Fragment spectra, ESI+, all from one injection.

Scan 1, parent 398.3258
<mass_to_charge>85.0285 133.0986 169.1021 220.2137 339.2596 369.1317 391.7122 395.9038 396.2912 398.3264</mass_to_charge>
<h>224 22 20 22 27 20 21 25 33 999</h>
The ion is C23H44NO4+. Likely class: Fatty Acyls. Retention 8.3 min.
Peaks: 398.3264 precursor | 85.0285 C4H5O2+

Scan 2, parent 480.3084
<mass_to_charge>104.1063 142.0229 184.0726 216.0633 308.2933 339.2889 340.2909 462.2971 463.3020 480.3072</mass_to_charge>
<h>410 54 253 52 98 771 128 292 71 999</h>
The ion is C23H47NO7P+. Likely class: Glycerophospholipids. Retention 8.6 min.
Peaks: 480.3072 precursor | 462.2971 C23H45NO6P+ loss of H2O | 339.2889 C21H39O3+ | 308.2933 C20H38NO+ | 184.0726 C5H15NO4P+ | 104.1063 C5H14NO+

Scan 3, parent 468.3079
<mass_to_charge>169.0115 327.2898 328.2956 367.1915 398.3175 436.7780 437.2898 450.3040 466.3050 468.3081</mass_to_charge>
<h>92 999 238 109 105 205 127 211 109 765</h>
Lipid: LPE 17:0 (C22H46NO7P, [M+H]+). The spectrum gives chain length, not branching or attachment site. Retention 8.8 min.
Peaks: 327.2898 C20H39O3+

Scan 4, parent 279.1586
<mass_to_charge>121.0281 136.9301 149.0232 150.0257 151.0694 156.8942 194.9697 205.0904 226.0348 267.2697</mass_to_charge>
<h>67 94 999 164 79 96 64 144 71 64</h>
Ion C16H23O4+, likely [M+H]+ of C16H22O4; structure open. Likely class: Benzene and substituted derivatives. Retention 9.0 min.
Peaks: 149.0232 C8H5O3+ | 121.0281 C7H5O2+
Chance of each structure for C16H22O4 [M+H]+: Dibutyl phthalate, CCCCOC(=O)c1ccccc1C(=O)OCCCC, p=0.26 | Diisobutyl phthalate, CC(C)COC(=O)c1ccccc1C(=O)OCC(C)C, p=0.04 | something else, p=0.70

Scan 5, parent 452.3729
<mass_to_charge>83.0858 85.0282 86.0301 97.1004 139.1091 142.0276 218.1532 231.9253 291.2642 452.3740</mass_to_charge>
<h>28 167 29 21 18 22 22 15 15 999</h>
The ion is C27H50NO4+. Likely class: Fatty Acyls. Retention 9.2 min.
Peaks: 452.3740 precursor | 218.1532 C14H20NO+ | 97.1004 C7H13+ | 85.0282 C4H5O2+ | 83.0858 C6H11+

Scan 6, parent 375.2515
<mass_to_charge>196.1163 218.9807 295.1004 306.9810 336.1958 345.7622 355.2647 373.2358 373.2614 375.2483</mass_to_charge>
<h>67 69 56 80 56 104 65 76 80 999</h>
No confident match or formula. Retention 9.5 min.

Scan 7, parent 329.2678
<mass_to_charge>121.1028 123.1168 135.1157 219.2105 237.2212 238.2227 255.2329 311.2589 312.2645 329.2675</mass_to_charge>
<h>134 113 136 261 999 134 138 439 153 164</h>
The ion is C19H37O4+. Retention 9.6 min.
Peaks: 329.2675 precursor | 311.2589 C19H35O3+ loss of H2O | 237.2212 C16H29O+ loss of C3H8O3 | 219.2105 C16H27+ | 135.1157 C10H15+ | 123.1168 C9H15+

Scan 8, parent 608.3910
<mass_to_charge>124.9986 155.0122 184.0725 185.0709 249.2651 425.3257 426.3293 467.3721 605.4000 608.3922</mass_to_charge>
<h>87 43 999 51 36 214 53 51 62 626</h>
The ion is C30H59NO9P+. Likely class: Glycerophospholipids. Retention 9.7 min.
Peaks: 608.3922 precursor | 467.3721 C28H51O5+ | 425.3257 C25H45O5+ | 184.0725 C5H15NO4P+ | 124.9986 C2H6O4P+

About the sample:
Species: Mus musculus
MS platform: maXis
Health: autism spectrum disorder model
Study: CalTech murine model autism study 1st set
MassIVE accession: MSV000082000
